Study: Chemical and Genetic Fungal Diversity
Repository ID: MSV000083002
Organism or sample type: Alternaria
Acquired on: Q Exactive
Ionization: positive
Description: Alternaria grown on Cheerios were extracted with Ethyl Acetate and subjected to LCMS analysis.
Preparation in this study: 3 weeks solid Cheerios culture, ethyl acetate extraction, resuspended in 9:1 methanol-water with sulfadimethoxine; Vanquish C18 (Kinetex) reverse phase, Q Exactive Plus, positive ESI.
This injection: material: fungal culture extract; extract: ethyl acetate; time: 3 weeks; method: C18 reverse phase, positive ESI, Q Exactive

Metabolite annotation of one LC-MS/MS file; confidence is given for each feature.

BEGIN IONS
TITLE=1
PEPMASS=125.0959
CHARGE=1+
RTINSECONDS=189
55.0181 5 C3H3O+ loss of C5H10
55.0545 38 C4H7+ loss of C4H6O
57.0336 2
67.0543 4 C5H7+ loss of C3H6O
69.0334 24 C4H5O+ loss of C4H8
69.0698 4 C5H9+ loss of C3H4O
79.0178 4
79.0541 20 C6H7+ loss of C2H6O
80.0494 2
81.0697 16 C6H9+ loss of C2H4O
82.0649 3
83.0490 64 C5H7O+ loss of C3H6
84.0523 2
84.0806 3
84.9595 11
91.0540 2
96.0443 3
97.0283 8
97.0646 10 C6H9O+ loss of C2H4
97.1010 6 C7H13+ loss of CO
98.0598 2
102.9702 3
105.0697 2
107.0487 3
107.0854 13 C8H11+ loss of H2O
108.0441 2
120.9806 2
125.0958 100 C8H13O+ (precursor)
END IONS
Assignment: Ion formula C8H13O+; adduct and structure open. Estimated probability 0.99.

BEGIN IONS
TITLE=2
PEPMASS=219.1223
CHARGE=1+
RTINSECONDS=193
71.0491 7 C4H7O+ loss of C6H12O4
72.0524 4
81.0698 8 C6H9+ loss of C4H10O5
85.0283 8 C4H5O2+ loss of C6H14O3
95.0854 71 C7H11+ loss of C3H8O5
96.0887 4
99.0439 11 C5H7O2+ loss of C5H12O3
105.0698 9 C8H9+ loss of C2H10O5
107.0854 3
113.0595 9 C6H9O2+ loss of C4H10O3
113.0958 5 C7H13O+ loss of C3H6O4
123.0803 67 C8H11O+ loss of C2H8O4
133.0647 5 C9H9O+ loss of CH10O4
141.0908 73 C8H13O2+ loss of C2H6O3
142.0942 4
143.1065 4
144.1098 8
151.0751 94 C9H11O2+ loss of CH8O3
152.0786 5
155.1064 100 C9H15O2+ loss of CH2O2 + H2O
156.1098 6
163.0750 3
165.0908 18 C10H13O2+ loss of 3 H2O
169.0855 10 C9H13O3+ loss of CH6O2
183.1017 16 C10H15O3+ loss of 2 H2O
187.0963 31 C9H15O4+ loss of CH4O
191.0699 23
201.1122 7 C10H17O4+ loss of H2O
END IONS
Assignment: Ion C10H19O5+, likely [M+H]+ of C10H18O5; structure open. Estimated probability 1.00.

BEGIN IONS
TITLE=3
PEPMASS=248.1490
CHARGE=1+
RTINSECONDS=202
67.0543 5 C5H7+ loss of C6H15NO5
93.0698 8 C7H9+ loss of C4H13NO5
95.0854 21 C7H11+ loss of C4H11NO5
101.0233 12 C4H5O3+ loss of C7H17NO2
105.0697 5 C8H9+ loss of C3H13NO5
107.0853 21 C8H11+ loss of C3H11NO5
109.1008 9 C8H13+ loss of C3H9NO5
111.0802 7 C7H11O+ loss of C4H11NO4
114.0548 13
115.0582 9
121.1009 4
131.0853 5 C10H11+ loss of CH11NO5
133.1011 5 C10H13+ loss of CH9NO5
135.0805 9 C9H11O+ loss of C2H11NO4
139.0752 13 C8H11O2+ loss of C3H11NO3
149.0959 25 C10H13O+ loss of CH9NO4
151.0731 5
151.1116 8 C10H15O+ loss of CH7NO4
157.0856 11 C8H13O3+ loss of C3H9NO2
161.0956 5
167.1064 28 C10H15O2+ loss of CH7NO3
169.1219 6 C10H17O2+ loss of CH5NO3
177.0907 25 C11H13O2+ loss of H9NO3
195.1012 30 C11H15O3+ loss of 2 H2O + NH3
208.0943 8
213.1117 100 C11H17O4+ loss of H2O + NH3
214.1154 6
231.1216 9 C11H19O5+ loss of NH3
END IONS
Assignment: Ion formula C11H22NO5+; adduct and structure open. Estimated probability 1.00.

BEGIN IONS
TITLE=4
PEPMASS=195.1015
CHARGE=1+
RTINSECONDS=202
55.0181 18 C3H3O+ loss of C8H12O2
67.0543 10 C5H7+ loss of C6H8O3
69.0698 19 C5H9+ loss of C6H6O3
73.0283 19 C3H5O2+ loss of C8H10O
85.0283 30 C4H5O2+ loss of C7H10O
93.0698 24 C7H9+ loss of C4H6O3
95.0854 58 C7H11+ loss of C4H4O3
97.0647 12 C6H9O+ loss of C5H6O2
101.0232 80 C4H5O3+ loss of C7H10
107.0854 100 C8H11+ loss of C3H4O3
112.0755 18
113.9635 20
121.0648 10 C8H9O+ loss of C3H6O2
121.1010 32
128.0340 9
131.0853 18 C10H11+ loss of CH2O2 + H2O
131.9741 12
135.0439 13 C8H7O2+ loss of C3H8O
135.0803 45 C9H11O+ loss of C2H4O2
136.0391 9
140.0340 11
149.0960 64 C10H13O+ loss of CH2O2
150.0904 15
153.0907 10 C9H13O2+ loss of C2H2O
177.0546 14
177.0901 27 C11H13O2+ loss of H2O
178.0857 47
195.1004 14 C11H15O3+ (precursor)
END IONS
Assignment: Ion formula C11H15O3+; adduct and structure open. Estimated probability 1.00.

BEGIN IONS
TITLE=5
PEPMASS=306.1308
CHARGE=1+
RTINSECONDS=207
69.0336 1 C4H5O+
69.0699 1 C5H9+
81.0698 1 C6H9+
93.0697 1 C7H9+
95.0852 1 C7H11+
107.0853 1 C8H11+ loss of C6H10NNaO5
109.0645 1
109.1014 1 C8H13+ loss of C6H8NNaO5
113.0595 7 C6H9O2+ loss of C8H12NNaO3
114.0629 4
116.0705 1 C5H10NO2+ loss of C9H11NaO3
119.0853 1 C9H11+ loss of C5H10NNaO5
123.1163 1 C9H15+ loss of C5H6NNaO5
159.1167 1
161.0959 1 C11H13O+ loss of C3H8NNaO4
165.0908 1 C10H13O2+ loss of C4H8NNaO3
193.1221 1 C12H17O2+ loss of C2H4NNaO3
200.0700 1 C12H10NO2+ loss of C2H11NaO3
206.0919 1
245.1130 2
259.1682 1
260.1282 1
262.1409 16 C13H21NNaO3+ loss of CO2
263.1442 1
287.1642 2
288.1198 5 C14H19NNaO4+ loss of H2O
289.1449 1
306.1307 100 C14H21NNaO5+ (precursor)
END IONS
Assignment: Ion C14H21NNaO5+, likely [M+Na]+ of C14H21NO5; structure open. Estimated probability 0.93.

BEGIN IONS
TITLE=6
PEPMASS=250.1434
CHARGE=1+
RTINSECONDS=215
69.0699 28 C5H9+ loss of C9H11NO3
81.0698 2
83.0490 2
91.0541 2
93.0698 3
95.0490 2
95.0854 2
111.0801 2
119.0490 13 C8H7O+ loss of C6H13NO2
121.0646 4
123.0439 28 C7H7O2+ loss of C7H13NO
136.0756 42 C8H10NO+ loss of C6H10O2
147.0438 18 C9H7O2+ loss of C5H13NO
159.1165 3
165.0544 100 C9H9O3+ loss of C5H11N
166.0579 5
182.0809 9 C9H12NO3+ loss of C5H8
183.0675 2
187.1122 3
192.0721 3
204.1015 2
204.1377 4
205.1215 3
209.1165 4
222.1121 4 C12H16NO3+ loss of C2H4
231.1369 2
233.1166 4 C14H17O3+ loss of NH3
250.1436 7 C14H20NO3+ (precursor)
END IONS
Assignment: Ion formula C14H20NO3+; adduct and structure open. Likely class: Carboxylic acids and derivatives. Estimated probability 1.00.

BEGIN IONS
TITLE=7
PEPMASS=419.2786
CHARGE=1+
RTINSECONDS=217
81.0698 45 C6H9+
93.0698 43 C7H9+
95.0854 52 C7H11+
105.0698 20 C8H9+
107.0854 41 C8H11+
109.1010 34 C8H13+
111.0803 25 C7H11O+
119.0854 28 C9H11+
121.1010 37
123.0803 22 C8H11O+
123.1166 18
133.1010 30 C10H13+
135.1166 18 C10H15+
145.1010 21 C11H13+
147.1166 24 C11H15+
149.0959 23 C10H13O+
149.1323 17 C11H17+
151.0751 22 C9H11O2+
151.1114 30
159.1165 24 C12H15+
161.1321 18 C12H17+
171.1164 17 C13H15+
177.0907 41
319.1898 20
365.2467 32 C25H33O2+ loss of 3 H2O
383.2574 83 C25H35O3+ loss of 2 H2O
401.2678 100 C25H37O4+ loss of H2O
419.2785 61 C25H39O5+ (precursor)
END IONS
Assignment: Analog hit: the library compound | CC(CCC(=O)O)C1CCC2C3CC(=O)C4CC(O)CCC4(C)C3CCC12C | [M+H]+ | delta +27.9949 | +CO. That gives C25H38O5 ([M+H]+). The link is tentative.

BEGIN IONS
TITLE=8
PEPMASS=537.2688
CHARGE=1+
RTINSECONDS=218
111.0803 3
113.0596 4
139.0390 2
139.0750 3
141.0545 5 C7H9O3+
147.0803 2
165.0907 5 C10H13O2+
167.0702 2
177.0906 1
179.1062 2
181.0857 3
191.1059 1
192.0781 2
193.0859 1
207.1014 10 C12H15O3+
208.1073 1
209.1169 17 C12H17O3+
210.1204 1
219.1007 1
224.1040 6
225.1118 16 C12H17O4+
233.1167 4
249.1068 2
251.1274 15 C14H19O4+
252.1315 1
269.1381 100 C14H21O5+
270.1414 8
491.2081 1
END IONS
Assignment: Ion formula C28H41O10+; adduct and structure open. Likely class: Pyrans. Estimated probability 0.99.

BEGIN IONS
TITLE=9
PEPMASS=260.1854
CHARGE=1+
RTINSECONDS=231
81.0698 3
85.0647 5 C5H9O+ loss of C8H17NO3
93.0698 21 C7H9+ loss of C6H17NO4
95.0490 4
95.0854 4
107.0854 7 C8H11+ loss of C5H15NO4
109.1010 10 C8H13+ loss of C5H13NO4
111.0802 7 C7H11O+ loss of C6H15NO3
121.1011 5
123.1165 6 C9H15+ loss of C4H11NO4
125.0959 3
133.1009 6 C10H13+ loss of C3H13NO4
147.1168 3
149.0959 4 C10H13O+ loss of C3H13NO3
151.1115 23 C10H15O+ loss of C3H11NO3
161.1321 4
165.1270 5 C11H17O+ loss of C2H9NO3
169.1220 100 C10H17O2+ loss of C3H9NO2
170.1253 6
177.0909 4
181.1220 8 C11H17O2+ loss of C2H9NO2
189.1271 7 C13H17O+ loss of H9NO3
199.1326 3
205.0856 4
207.1376 19 C13H19O2+ loss of 2 H2O + NH3
219.1041 6
225.1481 34 C13H21O3+ loss of H2O + NH3
243.1584 3
END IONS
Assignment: Ion C13H26NO4+, likely [M+NH4]+ of C13H22O4; structure open. Estimated probability 0.99.

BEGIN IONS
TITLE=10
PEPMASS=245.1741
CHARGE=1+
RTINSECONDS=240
57.0337 8 C3H5O+ loss of C10H20O3
69.0698 21 C5H9+ loss of C8H16O4
71.0491 15 C4H7O+ loss of C9H18O3
81.0698 10 C6H9+ loss of C7H16O4
83.0854 10 C6H11+ loss of C7H14O4
85.0646 31 C5H9O+ loss of C8H16O3
86.0963 7
93.0698 10 C7H9+ loss of C6H16O4
95.0854 29 C7H11+ loss of C6H14O4
97.0646 9 C6H9O+ loss of C7H16O3
97.1010 5 C7H13+ loss of C6H12O4
99.0803 10 C6H11O+ loss of C7H14O3
107.0854 11 C8H11+ loss of C5H14O4
109.1010 8 C8H13+ loss of C5H12O4
111.0802 6 C7H11O+ loss of C6H14O3
125.0959 6 C8H13O+ loss of C5H12O3
135.1166 34 C10H15+ loss of C3H10O4
139.0751 5
153.1271 100 C10H17O+ loss of C3H8O3
154.1305 5
157.0856 6
171.1377 15 C10H19O2+ loss of C3H6O2
186.0910 10
189.1118 5
209.1533 77 C13H21O2+ loss of 2 H2O
210.1565 5
227.1081 6
227.1635 22 C13H23O3+ loss of H2O
END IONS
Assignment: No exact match. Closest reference: 2-[(2R,5S)-5-[(2S)-2-hydroxybutyl]oxolan-2-yl]propanoic acid, CCC(O)CC1CCC(C(C)C(=O)O)O1 ([M+H]+ 217.1434), shifted by +28.0313 (+C2H4). Ion C13H25O4+, neutral C13H24O4. The link is tentative.

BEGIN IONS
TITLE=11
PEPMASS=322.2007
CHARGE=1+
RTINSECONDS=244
71.0855 10 C5H11+
81.0698 7 C6H9+
86.0599 30 C4H8NO+
93.0697 9 C7H9+
99.0804 8 C6H11O+
119.0854 8 C9H11+
126.0911 9 C7H12NO+ loss of C11H16O3
133.1008 8 C10H13+ loss of C8H15NO4
138.0912 8 C8H12NO+ loss of C10H16O3
139.0388 7 C7H7O3+ loss of C11H21NO
151.1115 11 C10H15O+ loss of C8H13NO3
162.0909 11 C10H12NO+ loss of C8H16O3
164.1064 13 C10H14NO+ loss of C8H14O3
173.1323 7 C13H17+ loss of C5H11NO4
175.1479 10 C13H19+ loss of C5H9NO4
178.1222 18 C11H16NO+ loss of C7H12O3
179.1064 22 C11H15O2+ loss of C7H13NO2
190.0860 18 C11H12NO2+ loss of C7H16O2
206.1173 62 C12H16NO2+ loss of C6H12O2
219.1376 18 C14H19O2+ loss of C4H9NO2
224.1278 9 C12H18NO3+ loss of C6H10O
258.1848 17 C17H24NO+ loss of CH2O2 + H2O
260.2001 8 C17H26NO+ loss of CH2O3
272.0803 14
276.0732 7
286.1797 21 C18H24NO2+ loss of 2 H2O
304.1900 47 C18H26NO3+ loss of H2O
322.2006 100 C18H28NO4+ (precursor)
END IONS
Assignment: Ion formula C18H28NO4+; adduct and structure open. Estimated probability 0.99.

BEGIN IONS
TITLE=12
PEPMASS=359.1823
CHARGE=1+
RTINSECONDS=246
81.0698 2
86.0962 2
93.0699 1
95.0853 2
107.0853 2
121.1009 1
139.0754 1
157.0974 2
177.0881 2
188.0700 4
207.0652 1
225.1593 2
229.0966 1
254.0683 3
272.0800 24
273.0836 2
277.0853 2
278.0497 4
290.0905 8
295.0956 7
313.1089 1
315.1923 100 C18H28NaO3+ loss of CO2
316.1955 13
319.0759 2
337.0863 1
341.1738 3
356.2187 3
359.1823 70 C19H28NaO5+ (precursor)
END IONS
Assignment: Ion C19H28NaO5+, likely [M+Na]+ of C19H28O5; structure open. Estimated probability 0.96.

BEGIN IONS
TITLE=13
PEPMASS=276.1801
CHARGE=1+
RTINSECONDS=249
67.0542 12 C5H7+
71.0491 100 C4H7O+
79.0540 12 C6H7+ loss of C7H19NO5
81.0698 27 C6H9+ loss of C7H17NO5
87.0439 16 C4H7O2+ loss of C9H19NO3
93.0697 14 C7H9+ loss of C6H17NO5
95.0854 36 C7H11+ loss of C6H15NO5
97.1010 12 C7H13+ loss of C6H13NO5
105.0697 12 C8H9+ loss of C5H17NO5
107.0854 52 C8H11+ loss of C5H15NO5
119.0853 16 C9H11+ loss of C4H15NO5
125.0959 51 C8H13O+ loss of C5H13NO4
134.0962 12
135.1166 21 C10H15+ loss of C3H11NO5
145.1009 15 C11H13+ loss of C2H13NO5
153.1269 17 C10H17O+ loss of C3H9NO4
159.1164 13 C12H15+ loss of CH11NO5
163.1114 35 C11H15O+ loss of C2H11NO4
181.1220 52 C11H17O2+ loss of C2H9NO3
185.1169 42 C10H17O3+ loss of C3H9NO2
187.1113 19 C13H15O+ loss of H11NO4
199.1325 89 C11H19O3+ loss of C2H7NO2
205.1220 36 C13H17O2+ loss of H9NO3
226.9508 15
229.1582 12
231.0648 20
235.9874 19
259.0597 22
END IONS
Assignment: Ion C13H26NO5+, likely [M+NH4]+ of C13H22O5; structure open. Estimated probability 0.91.

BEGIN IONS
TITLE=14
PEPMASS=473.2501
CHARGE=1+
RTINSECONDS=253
71.0491 2 C4H7O+
95.0490 1 C6H7O+
95.0854 1 C7H11+
97.0646 1 C6H9O+
107.0855 1 C8H11+
109.0644 1 C7H9O+
111.0803 1 C7H11O+
130.0650 1
161.0572 1 C8H10NaO2+
177.0892 1 C9H14NaO2+
178.0962 3
191.0676 16 C9H12NaO3+
192.0752 8
259.1069 1
272.0796 2
281.1526 1
289.1391 1
315.1557 2 C17H24NaO4+ loss of C8H14O3
317.1352 7 C16H22NaO5+ loss of C9H16O2
318.1426 4 C16H23NaO5+•
347.1821 2 C18H28NaO5+ loss of C7H10O2
373.1978 1 C20H30NaO5+ loss of C5H8O2
385.1972 2 C21H30NaO5+ loss of C4H8O2
433.1634 2
443.2421 1
455.2364 6
456.2423 1
473.2502 100 C25H38NaO7+ (precursor)
END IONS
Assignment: Ion C25H38NaO7+, likely [M+Na]+ of C25H38O7; structure open. Estimated probability 0.92.

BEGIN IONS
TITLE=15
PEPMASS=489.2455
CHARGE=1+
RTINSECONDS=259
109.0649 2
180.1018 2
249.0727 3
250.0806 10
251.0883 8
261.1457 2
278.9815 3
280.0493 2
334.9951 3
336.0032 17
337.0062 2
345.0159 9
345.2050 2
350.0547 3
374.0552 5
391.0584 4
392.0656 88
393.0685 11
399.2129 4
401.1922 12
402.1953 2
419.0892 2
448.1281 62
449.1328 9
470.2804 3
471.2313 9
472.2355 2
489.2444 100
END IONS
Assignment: Unassigned.

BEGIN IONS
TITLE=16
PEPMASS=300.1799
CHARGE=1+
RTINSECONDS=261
81.0697 14 C6H9+
83.0490 13 C5H7O+
83.0854 13 C6H11+
93.0697 15 C7H9+
95.0853 15 C7H11+
97.0646 19 C6H9O+
107.0490 18 C7H7O+ loss of C8H19NO4
107.0853 21 C8H11+ loss of C7H15NO5
109.0646 31 C7H9O+ loss of C8H17NO4
111.0802 33 C7H11O+ loss of C8H15NO4
119.0853 13 C9H11+ loss of C6H15NO5
121.0645 13 C8H9O+ loss of C7H17NO4
121.1009 11
137.0595 75 C8H9O2+ loss of C7H17NO3
139.0751 76 C8H11O2+ loss of C7H15NO3
145.1009 15 C11H13+ loss of C4H13NO5
153.0544 17 C8H9O3+ loss of C7H17NO2
157.0856 100 C8H13O3+ loss of C7H13NO2
163.0387 17 C9H7O3+ loss of C6H19NO2
163.1114 16 C11H15O+ loss of C4H11NO4
173.0956 18 C12H13O+ loss of C3H13NO4
173.1321 12 C13H17+ loss of C2H9NO5
191.1064 18 C12H15O2+ loss of C3H11NO3
201.1270 45 C14H17O+ loss of CH9NO4
219.1375 26 C14H19O2+ loss of CH7NO3
229.1219 47 C15H17O2+ loss of H9NO3
247.1323 48 C15H19O3+ loss of 2 H2O + NH3
265.1428 52 C15H21O4+ loss of H2O + NH3
END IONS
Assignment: Ion C15H26NO5+, likely [M+NH4]+ of C15H22O5; structure open. Estimated probability 0.98.

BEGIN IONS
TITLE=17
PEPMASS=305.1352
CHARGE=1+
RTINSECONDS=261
69.0335 2 C4H5O+
81.0698 2
83.0490 3 C5H7O+
86.0598 1
93.0696 1
95.0853 2
107.0852 2
109.1009 1
113.0595 50 C6H9O2+ loss of C9H13NaO3
114.0628 4
121.1008 2
135.0440 1
139.0388 14 C7H7O3+ loss of C8H15NaO2
158.1172 1
159.0803 2
177.0905 1
191.1059 2
203.1064 14 C13H15O2+ loss of C2H7NaO3
219.1011 1
231.0991 2
243.1358 2 C14H20NaO2+ loss of CH2O3
247.0959 7
259.1523 1
261.1458 12 C14H22NaO3+ loss of CO2
262.1486 1
265.1066 22
287.1639 2
305.1354 100 C15H22NaO5+ (precursor)
END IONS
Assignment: Ion C15H22NaO5+, likely [M+Na]+ of C15H22O5; structure open. Estimated probability 0.97.

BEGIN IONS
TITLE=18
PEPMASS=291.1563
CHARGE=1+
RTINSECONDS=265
67.0542 2 C5H7+
69.0699 2 C5H9+
81.0334 2 C5H5O+
81.0697 6 C6H9+
93.0696 3 C7H9+ loss of C8H15NaO4
95.0853 10 C7H11+ loss of C8H13NaO4
105.0697 2 C8H9+ loss of C7H15NaO4
107.0853 3 C8H11+ loss of C7H13NaO4
109.0646 3 C7H9O+ loss of C8H15NaO3
109.1011 2 C8H13+ loss of C7H11NaO4
119.0853 4 C9H11+ loss of C6H13NaO4
121.0646 3 C8H9O+ loss of C7H15NaO3
123.0438 2 C7H7O2+ loss of C8H17NaO2
123.0801 5 C8H11O+ loss of C7H13NaO3
133.1009 2 C10H13+ loss of C5H11NaO4
145.1009 2 C11H13+ loss of C4H11NaO4
161.0956 2 C11H13O+ loss of C4H11NaO3
167.0337 2
169.0493 2 C8H9O4+ loss of C7H15Na
193.0493 3
198.0760 2
231.1475 2
273.0788 2
273.1114 2
273.1475 4
273.1841 3
274.2159 2
291.1560 100 C15H24NaO4+ (precursor)
END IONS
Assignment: Ion formula C15H24NaO4+; adduct and structure open. Another ion of the same compound would help confirm this. Estimated probability 0.97.

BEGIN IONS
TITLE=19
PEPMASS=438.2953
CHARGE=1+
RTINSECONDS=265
55.0545 2
70.0651 25 C4H8N+
86.0963 100 C5H12N+
87.0995 3
95.0854 1
100.1119 5 C6H14N+
107.0852 1
111.0805 1
114.0911 2
121.1010 1
133.1011 1
161.1322 2
184.1329 48 C10H18NO2+
185.1363 3
210.1488 1
212.1277 66 C11H18NO3+
213.1310 5
297.2166 4
325.2116 5 C17H29N2O4+ loss of C6H11NO
421.2650 1
438.2950 17 C23H40N3O5+ (precursor)
END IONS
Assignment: Ion C23H40N3O5+, likely [M+H]+ of C23H39N3O5; structure open. Likely class: Peptidomimetics. Estimated probability 0.82.

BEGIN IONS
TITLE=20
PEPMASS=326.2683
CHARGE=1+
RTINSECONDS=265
67.0542 5 C5H7+
69.0699 4 C5H9+
70.0651 8 C4H8N+
74.0964 5 C4H12N+
79.0541 8 C6H7+
81.0698 9 C6H9+
86.0963 10 C5H12N+
93.0697 8 C7H9+
95.0853 5 C7H11+
100.0391 6 C4H6NO2+
107.0854 9 C8H11+
121.1010 15
132.1018 5 C6H14NO2+ loss of C13H22O
139.0389 4
149.1323 100 C11H17+ loss of C8H19NO3
150.0910 10 C9H12NO+ loss of C10H24O2
150.1356 7
151.0946 7
168.1016 13 C9H14NO2+ loss of C10H22O
173.0595 13
195.1376 25 C12H19O2+ loss of C7H17NO
276.2315 8 C18H30NO+ loss of CH6O2
290.2473 37 C19H32NO+ loss of 2 H2O
291.2506 4
294.2422 12 C18H32NO2+ loss of CH4O
308.2578 67 C19H34NO2+ loss of H2O
309.2603 8
326.2679 59 C19H36NO3+ (precursor)
END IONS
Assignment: Ion C19H36NO3+, likely [M+H]+ of C19H35NO3; structure open. Estimated probability 0.72.
Chance of each structure for C19H35NO3 [M+H]+: 0.14 Fluvirucinin C2, CCC1CCCC(O)(CC)CCCNC(=O)C(CC)C(=O)CC1; 0.86 something else
